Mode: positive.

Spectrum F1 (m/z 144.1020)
84.9598,12;
99.0441,5 C5H7O2+ (C2H7N lost);
100.1121,100 C6H14N+ (CO2 lost);
116.9720,18;
117.9800,6;
118.9676,6;
121.9663,15;
122.0194,32
Call: Composition C7H14NO2+; not identified further. Confidence 0.98. RT 4 s.

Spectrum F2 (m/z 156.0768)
95.0603,7 C5H7N2+ (CH3NO2 lost);
110.0714,100 C5H8N3+ histidine immonium;
111.0747,6;
124.9376,7;
156.0767,18 C6H10N3O2+ (precursor)
Call: Neutral formula C6H9N3O2 ([M+H]+); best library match histidine, SMILES NC(Cc1cnc[nH]1)C(=O)O. RT 19 s.

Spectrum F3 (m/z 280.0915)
86.0964,15 C5H12N+;
104.1070,77 C5H14NO+ choline;
105.1103,5;
221.0185,100 C5H11NaO6P+ (piece *CCOP(=O)([O-])OCC(O)CO);
222.0218,7;
280.0914,43 C8H20NNaO6P+ (precursor)
Call: C8H20NO6P, seen as [M+Na]+; assigned to Glycero-3-phosphocholine, C[N+](C)(C)CCOP(=O)([O-])OCC(O)CO. Likely class: Glycerophospholipids. Confidence 0.98. RT 19 s.
Candidates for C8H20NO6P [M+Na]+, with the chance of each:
Glycero-3-phosphocholine, C[N+](C)(C)CCOP(=O)([O-])OCC(O)CO, p=98%
other, p=2%

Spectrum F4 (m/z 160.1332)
60.0812,40 C3H10N+;
70.0654,22 C4H8N+ (C4H10O2 lost);
72.0810,4 C4H10N+ (C4H8O2 lost);
83.0492,17 C5H7O+ (C3H11NO lost);
84.0444,17 C4H6NO+ (C4H12O lost);
84.0808,10 C5H10N+ (C3H8O2 lost);
84.9597,10;
86.0964,5 C5H12N+ (C3H6O2 lost);
90.0549,9 C3H8NO2+ (C5H10 lost);
101.0597,100 C5H9O2+ (C3H9N lost);
102.0549,7 C4H8NO2+ (C4H10 lost);
102.0631,7;
102.0913,17 C5H12NO+ (C3H6O lost);
103.0389,6;
104.1069,9 C5H14NO+ (C3H4O lost);
113.0709,12;
116.0706,12 C5H10NO2+ (C3H8 lost);
130.0500,4;
130.0864,5 C6H12NO2+ (C2H6 lost);
133.0347,17;
151.0452,6;
156.9747,10;
160.1331,66 C8H18NO2+ (precursor)
Call: Composition C8H18NO2+; not identified further. Confidence 1.00. RT 21 s.

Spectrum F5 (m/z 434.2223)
60.0560,4;
70.0654,36 C4H8N+;
84.0809,4 C5H10N+;
104.1070,15 C5H14NO+;
110.0714,6 C5H8N3+;
112.0756,5 C6H10NO+;
112.0870,17 C5H10N3+;
114.1025,5 C5H12N3+;
116.0707,4 C5H10NO2+;
130.0879,3;
142.0865,3 C7H12NO2+;
175.1192,9 C6H15N4O2+;
196.0976,3 C10H14NO3+;
211.1078,11 C10H15N2O3+;
213.1234,6 C10H17N2O3+;
214.1072,8;
232.1177,14;
272.1709,14 C11H22N5O3+;
279.1447,3 C12H23O7+;
314.1813,14;
319.1606,3 C12H23N4O6+;
321.1549,3;
326.1818,9;
337.1711,18 C12H25N4O7+ (C5H7NO lost);
339.1545,12 C16H23N2O6+ (CH9N3O2 lost);
398.2035,15 C17H28N5O6+ (2 H2O lost);
416.2161,5 C17H30N5O7+ (H2O lost);
434.2256,100 C17H32N5O8+ (precursor)
Call: Ion C17H32N5O8+, likely [M+H]+ of C17H31N5O8; structure open. Likely class: Carboxylic acids and derivatives. Confidence 0.97. RT 23 s.

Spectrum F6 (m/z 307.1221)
60.0448,5 C2H6NO+;
70.0654,6 C4H8N+;
72.0810,10 C4H10N+;
74.0603,5 C3H8NO+;
84.0808,7 C5H10N+;
86.0964,18 C5H12N+;
104.0528,5 C4H10NS+;
110.0713,4 C5H8N3+;
111.0441,11 C6H7O2+;
113.0710,10 C5H9N2O+;
116.0706,5 C5H10NO2+;
122.0713,45 C6H8N3+;
131.0815,5 C5H11N2O2+;
143.0817,4 C6H11N2O2+;
144.0479,39 C6H10NOS+;
150.0583,7 C5H12NO2S+;
159.0764,4;
161.0919,4;
164.0819,100 C8H10N3O+;
165.0855,10;
173.1285,25;
185.0808,5 C10H9N4+;
189.0867,4;
201.1235,5;
229.0705,13 C11H9N4O2+ (C3H10S lost);
307.1214,5 C14H19N4O2S+ (precursor)
Call: Ion C14H19N4O2S+, likely [M]+ of C14H19N4O2S; structure open. Likely class: Diazines. Confidence 0.95. RT 30 s.
Candidates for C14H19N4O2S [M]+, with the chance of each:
CC(=O)Nc1nc(C)ncc1C[n+]1csc(CCO)c1C (in silico), p=20%
CC(=O)OCCc1sc[n+](Cc2cnc(C)nc2N)c1C, p=7%
other, p=73%

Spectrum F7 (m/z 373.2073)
70.0654,100 C4H8N+;
71.0694,5;
72.0811,20 C4H10N+;
83.0613,5 C4H7N2+;
84.0445,11 C4H6NO+;
84.0809,13 C5H10N+;
86.0965,89 C5H12N+;
87.0562,11 C3H7N2O+;
110.0726,12;
129.1024,13 C6H13N2O+;
130.0517,5;
130.0865,7 C6H12NO2+;
132.0785,6;
143.1180,10 C7H15N2O+;
147.0764,11 C5H11N2O3+;
147.1152,9;
171.1151,6;
173.1316,6 C13H17+;
185.0923,9 C8H13N2O3+;
189.1260,5;
201.1266,6 C14H17O+;
211.1446,7 C11H19N2O2+;
215.1390,61 C10H19N2O3+;
216.1426,8;
217.1216,9 C14H17O2+;
243.1087,7 C9H15N4O4+;
260.1248,14 C10H18N3O5+;
355.2704,6
Call: Ion C16H29N4O6+, likely [M+H]+ of C16H28N4O6; structure open. Confidence 0.91. RT 43 s.

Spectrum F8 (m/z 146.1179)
69.0701,7;
72.0810,33 C4H10N+ (C3H6O2 lost);
84.0445,63 C4H6NO+ (C3H10O lost);
84.0808,85 C5H10N+ (C2H6O2 lost);
86.0964,100 C5H12N+ (C2H4O2 lost);
87.0996,6;
100.1120,25 C6H14N+ (CH2O2 lost);
102.0550,20 C4H8NO2+ (C3H8 lost);
112.1121,8;
122.0193,6;
123.9644,6;
129.1387,5;
130.0500,28;
130.0864,36 C6H12NO2+ (CH4 lost);
146.1176,6 C7H16NO2+ (precursor)
Call: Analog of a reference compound (CC(O)CNC(C)C(=O)O); mass difference -1.9793, +CH2 -O. That gives C7H15NO2 ([M+H]+). The scaffold is a hypothesis. RT 49 s.

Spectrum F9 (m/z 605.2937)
70.0654,76 C4H8N+;
84.0453,4 C4H6NO+;
101.0710,7 C4H9N2O+;
115.0867,35 C5H11N2O+;
136.0760,9 C8H10NO+;
181.0970,4 C9H13N2O2+;
192.1021,8 C11H14NO2+;
198.1240,15 C9H16N3O2+;
226.1186,100 C10H16N3O3+;
227.1253,13;
324.1559,4 C15H22N3O5+;
341.1819,41;
342.1849,9
Call: Ion C28H41N6O9+, likely [M+H]+ of C28H40N6O9; structure open. Likely class: Polypeptides. Confidence 0.97. RT 102 s.
Candidates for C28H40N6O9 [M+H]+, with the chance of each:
CC(O)C(N)C(=O)NC(Cc1ccc(O)cc1)C(=O)N1CCCC1C(=O)NC(CCC(N)=O)C(=O)N1CCCC1C(=O)O (in silico), p=8%
CC(O)C(NC(=O)C(N)Cc1ccc(O)cc1)C(=O)N1CCCC1C(=O)NC(CCC(N)=O)C(=O)N1CCCC1C(=O)O (in silico), p=4%
other, p=88%

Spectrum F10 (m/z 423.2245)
60.0449,8 C2H6NO+;
70.0655,8 C4H8N+;
72.0811,6 C4H10N+;
86.0965,95 C5H12N+;
87.0998,6;
120.0810,100 C8H10N+;
121.0843,9;
163.0714,18 C5H11N2O4+;
233.1648,77 C14H21N2O+;
234.1681,14;
261.1593,18 C15H21N2O2+;
262.1627,4
Call: Ion C20H31N4O6+, likely [M+H]+ of C20H30N4O6; structure open. Likely class: Polypeptides. Confidence 1.00. RT 104 s.
Candidates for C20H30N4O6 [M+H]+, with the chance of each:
CCC(C)C(NC(=O)C(N)Cc1ccccc1)C(=O)NC(CO)C(=O)NCC(=O)O (in silico), p=18%
other, p=82%

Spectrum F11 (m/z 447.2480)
60.0449,12 C2H6NO+;
70.0655,34 C4H8N+;
72.0811,89 C4H10N+;
74.0603,12 C3H8NO+;
84.0445,15 C4H6NO+;
84.0809,9 C5H10N+;
86.0965,100 C5H12N+;
87.0555,6 C3H7N2O+;
101.0722,7 C4H9N2O+;
102.0551,15 C4H8NO2+;
104.0530,10;
110.0715,11 C5H8N3+;
116.0723,6;
120.0824,7;
129.1026,12 C6H13N2O+;
132.1022,20 C6H14NO2+;
136.0760,29 C8H10NO+;
169.0972,7 C8H13N2O2+;
173.1313,12 C13H17+;
183.1135,7 C9H15N2O2+;
187.1087,7 C8H15N2O3+;
201.1237,47 C9H17N2O3+;
215.1062,6 C14H15O2+;
215.1392,10 C10H19N2O3+;
219.1340,29 C9H19N2O4+;
229.1182,30 C10H17N2O4+;
233.1535,7 C15H21O2+;
243.1352,6 C11H19N2O4+
Call: Ion C19H35N4O8+, likely [M+H]+ of C19H34N4O8; structure open. Confidence 0.93. RT 110 s.

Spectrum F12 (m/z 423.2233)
60.0448,4 C2H6NO+;
70.0654,28 C4H8N+;
72.0810,27 C4H10N+;
74.0603,4 C3H8NO+;
84.0445,7 C4H6NO+;
84.0809,7 C5H10N+;
86.0965,39 C5H12N+;
110.0714,8 C5H8N3+;
120.0809,100 C8H10N+;
121.0843,10;
129.1023,26 C6H13N2O+;
136.0758,11 C8H10NO+;
157.0993,5;
249.1233,9 C13H17N2O3+;
267.1334,14 C13H19N2O4+
Call: Ion C20H31N4O6+, likely [M+H]+ of C20H30N4O6; structure open. Confidence 0.98. RT 126 s.

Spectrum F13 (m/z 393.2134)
70.0654,25 C4H8N+;
72.0810,15 C4H10N+;
84.0808,4 C5H10N+;
86.0965,56 C5H12N+;
104.0529,7;
110.0713,7 C5H8N3+;
120.0809,100 C8H10N+;
121.0842,9;
129.1024,5 C6H13N2O+;
132.1020,6 C6H14NO2+;
136.0760,5 C8H10NO+;
143.1180,12 C7H15N2O+;
149.0235,8 C8H5O3+;
150.0269,5;
166.0862,5 C9H12NO2+;
183.1130,5 C9H15N2O2+;
200.1397,9 C9H18N3O2+;
201.1269,5 C14H17O+;
217.0976,7 C12H13N2O2+;
223.1077,13 C11H15N2O3+;
234.1247,4 C12H16N3O2+;
262.1182,6 C13H16N3O3+
Call: Ion C19H29N4O5+, likely [M+H]+ of C19H28N4O5; structure open. Likely class: Polypeptides. Confidence 0.99. RT 154 s.

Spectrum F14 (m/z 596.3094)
70.0654,100 C4H8N+;
71.0687,5;
72.0810,5 C4H10N+;
86.0965,20 C5H12N+;
120.0809,21 C8H10N+;
136.0759,28 C8H10NO+;
217.1335,45 C13H17N2O+;
218.1368,7;
223.1077,23 C11H15N2O3+;
245.1281,26 C14H17N2O2+;
246.1313,5;
249.1595,11 C14H21N2O2+;
277.1544,4 C15H21N2O3+;
320.1599,72 C16H22N3O4+;
321.1630,16
Call: Composition C31H42N5O7+; not identified further. Confidence 0.93. RT 171 s.

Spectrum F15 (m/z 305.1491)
86.0967,7 C5H12N+;
95.0856,7 C7H11+;
120.0810,6 C8H10N+;
122.0602,6 C7H8NO+;
124.0758,20 C7H10NO+;
126.0221,6;
126.0915,6 C7H12NO+;
136.0759,8 C8H10NO+;
138.0917,14 C8H12NO+;
147.1170,5 C11H15+;
150.0550,6 C8H8NO2+;
164.0704,15 C9H10NO2+;
166.0864,13 C9H12NO2+;
180.1020,100 C10H14NO2+;
181.1056,18;
182.0818,5 C9H12NO3+;
200.1102,8;
214.1231,5 C14H16NO+ (C2H5NO3 lost);
242.1177,9 C15H16NO2+ (CH5NO2 lost);
245.1282,68 C14H17N2O2+ (C2H4O2 lost);
245.1645,6;
246.1317,13;
258.1155,6;
259.1475,6;
287.1384,85 C16H19N2O3+ (H2O lost);
288.1416,20;
289.1498,5;
305.1534,16
Call: Ion C16H21N2O4+, likely [M+H]+ of C16H20N2O4; structure open. Confidence 0.95. RT 175 s.

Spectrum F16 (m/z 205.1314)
56.9657,10;
116.0534,7;
146.0616,4;
147.0818,5;
159.1179,3;
178.1203,80 C9H17NNaO+ (HCN lost);
179.1264,10;
188.0732,10;
205.1315,100 C10H18N2NaO+ (precursor)
Call: Composition C10H18N2NaO+; not identified further. Confidence 0.94. RT 179 s.

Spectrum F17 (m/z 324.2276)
57.0707,9 C4H9+;
67.0549,3 C5H7+;
70.0659,7 C4H8N+;
81.0707,8 C6H9+;
86.0965,17 C5H12N+;
93.0708,8 C7H9+;
95.0612,8 C5H7N2+;
95.0865,7 C7H11+;
105.0711,6 C8H9+;
107.0867,6 C8H11+;
109.1025,7 C8H13+;
110.0713,26 C5H8N3+;
120.0823,8;
124.0770,5 C7H10NO+;
126.0222,18;
127.1135,6;
145.1033,6;
156.0787,9;
159.0933,6;
160.0768,5 C10H10NO+;
177.1046,6;
202.0843,10;
221.0852,9;
278.2222,55 C16H28N3O+ (CH2O2 lost);
279.2273,10;
289.1840,7;
307.1920,5;
324.2275,100 C17H30N3O3+ (precursor)
Call: Ion C17H30N3O3+, likely [M+H]+ of C17H29N3O3; structure open. Confidence 0.94. RT 182 s.
Candidates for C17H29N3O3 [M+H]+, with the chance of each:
His-C11:0, CCCCCCCCCCC(=O)NC(Cc1ncc[nH]1)C(=O)O, p=15%
3-(1H-imidazol-5-yl)-2-(undecanoylamino)propanoic acid, CCCCCCCCCCC(=O)NC(Cc1cnc[nH]1)C(=O)O (in silico), p=3%
other, p=82%

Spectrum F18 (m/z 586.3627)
70.0654,100 C4H8N+;
71.0688,5;
72.0810,5 C4H10N+;
86.0964,27 C5H12N+;
98.0599,5 C5H8NO+;
120.0809,39 C8H10N+;
183.1495,34 C10H19N2O+;
211.1443,36 C11H19N2O2+;
212.1478,5;
217.1339,10 C13H17N2O+;
229.1332,5 C14H17N2O+;
229.1545,91 C11H21N2O3+;
230.1579,12;
245.1280,8 C14H17N2O2+;
358.2127,9 C20H28N3O3+;
376.2238,10 C20H30N3O4+;
586.3593,9 C31H48N5O6+ (precursor)
Call: Ion C31H48N5O6+, likely [M+H]+ of C31H47N5O6; structure open. Confidence 0.98. RT 199 s.

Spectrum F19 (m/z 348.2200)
81.0701,5 C6H9+;
95.0855,5 C7H11+;
107.0855,7 C8H11+;
133.1012,4 C10H13+;
143.0854,5 C11H11+;
161.0960,6 C11H13O+;
173.0986,4;
187.1119,5 C13H15O+;
201.0914,10 C13H13O2+;
202.0977,5;
209.1328,9;
211.1118,21;
212.1156,4;
249.1637,11 C19H21+ (CH9NO4 lost);
257.1900,4 C18H25O+ (C2H5NO3 lost);
267.1739,100 C19H23O+ (CH7NO3 lost);
268.1773,25;
283.1689,7 C19H23O2+ (CH7NO2 lost);
284.1717,5;
285.1842,32 C19H25O2+ (CH5NO2 lost);
286.1876,7;
303.1945,8 C19H27O3+ (CH3NO lost);
313.1792,14 C20H25O3+ (H2O + NH3 lost);
314.1824,4;
329.1735,7;
330.1771,5;
331.1901,33 C20H27O4+ (NH3 lost);
332.1930,9
Call: Ion C20H30NO4+, likely [M+NH4]+ of C20H26O4; structure open. Confidence 0.97. RT 210 s.
Candidates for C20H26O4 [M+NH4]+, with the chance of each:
15-Hydroxy-7-oxodehydroabietic acid, CC(C)(O)c1ccc2c(c1)C(=O)CC1C(C)(C(=O)O)CCCC21C, p=12%
C=C1C(=O)C23CCC4C(C)(C(=O)O)CCCC4(C)C2=CCC1(O)C3, p=5%
C=C1C(=O)C23CCC4C5(C)CCCC4(OC5=O)C2(C)CCC1(O)C3, p=4%
other, p=79%

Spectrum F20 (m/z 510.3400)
56.0499,5 C3H6N+;
74.0603,23 C3H8NO+;
81.0701,5 C6H9+;
86.0964,5 C5H12N+;
95.0855,5 C7H11+;
102.0550,29 C4H8NO2+;
120.0657,100 C4H10NO3+;
121.0694,4;
126.0221,12;
147.1169,4 C11H15+;
159.1190,5;
319.2414,4;
337.2520,9;
456.3100,5 C28H42NO4+ (3 H2O lost);
474.3221,10 C28H44NO5+ (2 H2O lost);
475.3264,4
Call: Ion C28H48NO7+, likely [M+H]+ of C28H47NO7; structure open. Likely class: Steroids and steroid derivatives. Confidence 0.87. RT 215 s.
Candidates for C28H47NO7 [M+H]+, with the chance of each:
Thr-bMCA, CC(O)C(NC(=O)CCC(C)C1CCC2C3C(O)C(O)C4CC(O)CCC4(C)C3CCC12C)C(=O)O (in silico), p=8%
Thr-CA, CC(O)C(NC(=O)CCC(C)C1CCC2C3C(O)CC4CC(O)CCC4(C)C3CC(O)C12C)C(=O)O, p=5%
other, p=87%

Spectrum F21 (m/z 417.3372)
69.0702,12 C5H9+;
81.0700,48 C6H9+;
93.0709,8 C7H9+;
95.0855,19 C7H11+;
99.0804,50;
105.0701,7 C8H9+;
107.0856,10 C8H11+;
109.1013,24 C8H13+;
113.0975,9;
119.0861,7 C9H11+;
121.1029,13;
126.0222,7;
127.1119,24 C8H15O+;
131.0874,7;
133.1013,13 C10H13+;
135.1186,10;
145.1015,9 C11H13+;
147.1171,11 C11H15+;
149.1346,18;
159.1169,19 C12H15+;
173.1330,9 C13H17+;
253.1947,14;
255.2106,23 C19H27+;
271.2054,16 C19H27O+;
289.2152,15 C19H29O2+;
399.3266,18 C27H43O2+ (H2O lost);
401.3064,7;
417.3365,100 C27H45O3+ (precursor)
Call: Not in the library, but it fragments like 24-oxocholesterol (LMST01010133) (CC(C)C(=O)CCC(C)C1CCC2C3CC=C4CC(O)CCC4(C)C3CCC12C) offset by +15.9949 = +O. That gives C27H44O3 ([M+H]+). Treat the relationship as a lead only. RT 220 s.

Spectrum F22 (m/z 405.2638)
93.0699,14 C7H9+;
95.0855,20 C7H11+;
107.0856,18 C8H11+;
119.0856,21 C9H11+;
145.1014,20 C11H13+;
147.1169,15 C11H15+;
157.1011,14 C12H13+;
159.1167,19 C12H15+;
171.1170,14 C13H15+;
197.1324,13 C15H17+;
199.1483,19 C15H19+;
209.1326,41 C16H17+;
213.1638,26;
227.1431,31 C16H19O+;
229.1585,30 C16H21O+;
323.2362,70 C23H31O+ (CH6O4 lost);
324.2397,24;
333.2205,30;
335.2361,14;
341.2472,23 C23H33O2+ (CH2O2 + H2O lost);
351.2316,100 C24H31O2+ (3 H2O lost);
352.2353,28;
353.2470,55;
369.2422,99 C24H33O3+ (2 H2O lost);
370.2453,33;
371.2575,40;
387.2527,57 C24H35O4+ (H2O lost);
388.2567,18
Call: Formula C24H36O5, ion [M+H]+. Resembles 3a-7,12-diketo-cholanic-acid (CC(CCC(=O)O)C1CCC2C3C(=O)CC4CC(O)CCC4(C)C3CC(=O)C12C) but not peak for peak; possibly an isomer. Belongs to Lipids and lipid-like molecules > Steroids and steroid derivatives. RT 232 s.

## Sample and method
Organism: Mus musculus
Instrument: Q Exactive
Health: obstructive sleep apnea model
Medium: high-fat diet
Genotype: Ldlr knockout
Method: RPLC positive mode Q Exactive
Material: feces
Time: age 11.5 weeks
Treatment: intermittent hypoxia and hypercapnia
Dataset: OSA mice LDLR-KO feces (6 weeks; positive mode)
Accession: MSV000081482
